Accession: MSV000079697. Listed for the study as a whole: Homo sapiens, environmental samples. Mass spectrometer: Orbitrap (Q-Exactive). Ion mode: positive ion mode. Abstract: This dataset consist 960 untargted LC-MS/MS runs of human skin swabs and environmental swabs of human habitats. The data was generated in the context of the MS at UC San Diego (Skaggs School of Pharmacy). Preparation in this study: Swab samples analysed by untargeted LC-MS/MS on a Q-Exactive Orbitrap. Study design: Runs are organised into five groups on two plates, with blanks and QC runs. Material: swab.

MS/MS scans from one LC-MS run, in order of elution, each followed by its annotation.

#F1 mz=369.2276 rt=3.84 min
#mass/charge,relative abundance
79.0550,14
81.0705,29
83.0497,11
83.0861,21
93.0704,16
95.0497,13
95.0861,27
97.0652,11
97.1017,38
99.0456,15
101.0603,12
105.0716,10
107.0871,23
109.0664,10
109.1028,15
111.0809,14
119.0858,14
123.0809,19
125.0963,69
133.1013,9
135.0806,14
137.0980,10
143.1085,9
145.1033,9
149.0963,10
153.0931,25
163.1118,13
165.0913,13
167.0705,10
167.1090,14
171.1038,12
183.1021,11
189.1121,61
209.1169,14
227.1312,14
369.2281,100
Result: The ion is C20H33O6+. Confidence 1.00.
Peak formulas, by exact mass: m/z 369.2281 C20H33O6+ (precursor); m/z 209.1169 C12H17O3+; m/z 189.1121 C9H17O4+; m/z 183.1021 C10H15O3+; m/z 167.0705 C9H11O3+; m/z 165.0913 C10H13O2+; m/z 163.1118 C11H15O+; m/z 149.0963 C10H13O+; m/z 135.0806 C9H11O+; m/z 133.1013 C10H13+; m/z 119.0858 C9H11+; m/z 111.0809 C7H11O+; m/z 101.0603 C5H9O2+; m/z 97.1017 C7H13+; m/z 97.0652 C6H9O+; m/z 95.0861 C7H11+; m/z 95.0497 C6H7O+; m/z 93.0704 C7H9+; m/z 83.0861 C6H11+; m/z 83.0497 C5H7O+; m/z 81.0705 C6H9+; m/z 79.0550 C6H7+

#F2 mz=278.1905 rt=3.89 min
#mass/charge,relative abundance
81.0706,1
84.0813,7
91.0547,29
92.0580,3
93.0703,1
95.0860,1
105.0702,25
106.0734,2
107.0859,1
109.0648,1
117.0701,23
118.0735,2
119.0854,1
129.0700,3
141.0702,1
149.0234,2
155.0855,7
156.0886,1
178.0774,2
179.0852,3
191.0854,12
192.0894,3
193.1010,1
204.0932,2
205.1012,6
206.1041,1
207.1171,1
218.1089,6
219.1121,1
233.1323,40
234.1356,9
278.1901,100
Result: The ion is C20H24N+. Likely class: Dibenzocycloheptenes. Confidence 1.00.
Peak formulas, by exact mass: m/z 278.1901 C20H24N+ (precursor); m/z 233.1323 C18H17+ loss of C2H7N; m/z 218.1089 C17H14+•; m/z 205.1012 C16H13+ loss of C4H11N; m/z 191.0854 C15H11+ loss of C5H13N; m/z 179.0852 C14H11+ loss of C6H13N; m/z 155.0855 C12H11+; m/z 129.0700 C10H9+; m/z 117.0701 C9H9+; m/z 105.0702 C8H9+; m/z 91.0547 C7H7+; m/z 84.0813 C5H10N+

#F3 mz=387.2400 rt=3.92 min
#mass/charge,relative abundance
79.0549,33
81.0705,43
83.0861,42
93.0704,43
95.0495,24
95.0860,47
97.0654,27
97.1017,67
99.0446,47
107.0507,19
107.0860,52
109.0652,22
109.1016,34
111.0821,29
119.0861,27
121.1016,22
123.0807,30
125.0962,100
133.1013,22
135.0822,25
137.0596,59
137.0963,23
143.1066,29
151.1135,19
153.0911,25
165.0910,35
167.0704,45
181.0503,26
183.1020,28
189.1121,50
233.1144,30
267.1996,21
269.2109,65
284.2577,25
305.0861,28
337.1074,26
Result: Likely formula C20H34O7 ([M+H]+, ion C20H35O7+). Confidence 0.92.
Peak formulas, by exact mass: m/z 269.2109 C16H29O3+; m/z 189.1121 C9H17O4+; m/z 183.1020 C10H15O3+; m/z 181.0503 C9H9O4+; m/z 167.0704 C9H11O3+; m/z 165.0910 C10H13O2+; m/z 153.0911 C9H13O2+; m/z 143.1066 C8H15O2+; m/z 137.0963 C9H13O+; m/z 137.0596 C8H9O2+; m/z 133.1013 C10H13+; m/z 121.1016 C9H13+; m/z 119.0861 C9H11+; m/z 109.1016 C8H13+; m/z 109.0652 C7H9O+; m/z 107.0860 C8H11+; m/z 99.0446 C5H7O2+; m/z 97.1017 C7H13+; m/z 97.0654 C6H9O+; m/z 95.0860 C7H11+; m/z 95.0495 C6H7O+; m/z 93.0704 C7H9+; m/z 83.0861 C6H11+; m/z 81.0705 C6H9+; m/z 79.0549 C6H7+

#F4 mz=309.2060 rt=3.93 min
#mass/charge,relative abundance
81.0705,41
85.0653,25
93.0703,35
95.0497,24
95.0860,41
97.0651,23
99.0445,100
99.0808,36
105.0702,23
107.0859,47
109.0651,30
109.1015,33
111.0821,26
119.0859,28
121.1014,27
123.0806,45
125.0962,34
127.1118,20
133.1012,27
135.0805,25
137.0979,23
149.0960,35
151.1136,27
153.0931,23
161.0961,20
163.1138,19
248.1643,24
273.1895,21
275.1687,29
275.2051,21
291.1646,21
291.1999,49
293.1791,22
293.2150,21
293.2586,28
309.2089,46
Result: The ion is C18H29O4+. Confidence 1.00.
Peak formulas, by exact mass: m/z 309.2089 C18H29O4+ (precursor); m/z 161.0961 C11H13O+; m/z 149.0960 C10H13O+; m/z 135.0805 C9H11O+; m/z 133.1012 C10H13+; m/z 127.1118 C8H15O+; m/z 121.1014 C9H13+; m/z 119.0859 C9H11+; m/z 109.1015 C8H13+; m/z 109.0651 C7H9O+; m/z 107.0859 C8H11+; m/z 105.0702 C8H9+; m/z 99.0808 C6H11O+; m/z 99.0445 C5H7O2+; m/z 97.0651 C6H9O+; m/z 95.0860 C7H11+; m/z 95.0497 C6H7O+; m/z 93.0703 C7H9+; m/z 85.0653 C5H9O+; m/z 81.0705 C6H9+

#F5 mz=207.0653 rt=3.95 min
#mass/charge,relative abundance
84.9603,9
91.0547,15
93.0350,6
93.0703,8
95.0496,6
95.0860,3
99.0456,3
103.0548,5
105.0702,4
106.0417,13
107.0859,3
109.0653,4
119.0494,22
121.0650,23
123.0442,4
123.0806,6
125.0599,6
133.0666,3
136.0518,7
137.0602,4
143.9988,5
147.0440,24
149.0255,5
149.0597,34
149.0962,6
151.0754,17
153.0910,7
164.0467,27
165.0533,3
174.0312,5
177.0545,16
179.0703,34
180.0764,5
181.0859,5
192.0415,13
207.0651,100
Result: The ion is C11H11O4+. Confidence 1.00.
Peak formulas, by exact mass: m/z 207.0651 C11H11O4+ (precursor); m/z 192.0415 C10H8O4+•; m/z 179.0703 C10H11O3+ loss of CO; m/z 177.0545 C10H9O3+ loss of CH2O; m/z 174.0312 C10H6O3+•; m/z 164.0467 C9H8O3+•; m/z 151.0754 C9H11O2+ loss of C2O2; m/z 149.0597 C9H9O2+ loss of C2H2O2; m/z 147.0440 C9H7O2+ loss of C2H4O2; m/z 137.0602 C8H9O2+ loss of C3H2O2; m/z 136.0518 C8H8O2+•; m/z 125.0599 C7H9O2+ loss of C4H2O2; m/z 123.0442 C7H7O2+ loss of C4H4O2; m/z 121.0650 C8H9O+ loss of C3H2O3; m/z 119.0494 C8H7O+ loss of C3H4O3; m/z 109.0653 C7H9O+ loss of C4H2O3; m/z 107.0859 C8H11+ loss of C3O4; m/z 106.0417 C7H6O+•; m/z 105.0702 C8H9+; m/z 103.0548 C8H7+; m/z 95.0496 C6H7O+; m/z 93.0703 C7H9+; m/z 91.0547 C7H7+

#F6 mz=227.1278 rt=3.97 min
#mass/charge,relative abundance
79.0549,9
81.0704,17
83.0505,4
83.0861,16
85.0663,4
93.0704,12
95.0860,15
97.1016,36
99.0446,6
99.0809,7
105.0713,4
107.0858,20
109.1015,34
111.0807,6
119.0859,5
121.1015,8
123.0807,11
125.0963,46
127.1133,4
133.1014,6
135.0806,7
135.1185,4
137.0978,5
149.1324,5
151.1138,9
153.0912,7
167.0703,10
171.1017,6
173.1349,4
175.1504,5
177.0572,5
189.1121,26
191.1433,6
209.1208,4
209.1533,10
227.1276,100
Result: The ion is C12H19O4+. Possibly formed in the source. Confidence 0.99.
Peak formulas, by exact mass: m/z 227.1276 C12H19O4+ (precursor); m/z 189.1121 C9H17O4+ loss of C3H2; m/z 171.1017 C9H15O3+ loss of C3H4O; m/z 167.0703 C9H11O3+ loss of C3H8O; m/z 153.0912 C9H13O2+ loss of C3H6O2; m/z 149.1324 C11H17+ loss of CH2O4; m/z 135.0806 C9H11O+ loss of C3H8O3; m/z 133.1014 C10H13+ loss of C2H6O4; m/z 121.1015 C9H13+; m/z 119.0859 C9H11+; m/z 111.0807 C7H11O+; m/z 109.1015 C8H13+; m/z 107.0858 C8H11+; m/z 99.0809 C6H11O+; m/z 99.0446 C5H7O2+; m/z 97.1016 C7H13+; m/z 95.0860 C7H11+; m/z 93.0704 C7H9+; m/z 83.0861 C6H11+; m/z 81.0704 C6H9+; m/z 79.0549 C6H7+

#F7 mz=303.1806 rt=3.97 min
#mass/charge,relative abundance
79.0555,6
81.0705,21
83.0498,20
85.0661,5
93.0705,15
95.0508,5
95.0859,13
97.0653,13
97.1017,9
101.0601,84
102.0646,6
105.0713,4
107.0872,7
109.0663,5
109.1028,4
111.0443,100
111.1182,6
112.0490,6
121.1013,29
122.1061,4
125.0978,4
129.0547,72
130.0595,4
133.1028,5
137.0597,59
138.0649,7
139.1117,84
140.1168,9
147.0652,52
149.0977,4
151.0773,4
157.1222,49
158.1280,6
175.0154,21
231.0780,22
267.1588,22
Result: The ion is C15H27O6+. Confidence 1.00.
Peak formulas, by exact mass: m/z 267.1588 C15H23O4+ loss of 2 H2O; m/z 157.1222 C9H17O2+; m/z 147.0652 C6H11O4+; m/z 139.1117 C9H15O+; m/z 137.0597 C8H9O2+; m/z 129.0547 C6H9O3+; m/z 121.1013 C9H13+; m/z 111.0443 C6H7O2+; m/z 101.0601 C5H9O2+; m/z 97.1017 C7H13+; m/z 97.0653 C6H9O+; m/z 95.0859 C7H11+; m/z 93.0705 C7H9+; m/z 83.0498 C5H7O+; m/z 81.0705 C6H9+

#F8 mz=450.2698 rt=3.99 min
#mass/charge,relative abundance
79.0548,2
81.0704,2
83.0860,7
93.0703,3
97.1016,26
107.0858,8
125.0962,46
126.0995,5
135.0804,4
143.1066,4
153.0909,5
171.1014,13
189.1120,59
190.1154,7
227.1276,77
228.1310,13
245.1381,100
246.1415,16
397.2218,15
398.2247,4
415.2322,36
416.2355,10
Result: Best ion formula, uncertain: C21H40NO9+.
Peak formulas, by exact mass: m/z 415.2322 C21H35O8+ loss of H2O + NH3; m/z 397.2218 C21H33O7+ loss of 2 H2O + NH3; m/z 245.1381 C12H21O5+; m/z 227.1276 C12H19O4+; m/z 189.1120 C9H17O4+; m/z 171.1014 C9H15O3+; m/z 153.0909 C9H13O2+; m/z 135.0804 C9H11O+; m/z 107.0858 C8H11+; m/z 97.1016 C7H13+; m/z 83.0860 C6H11+
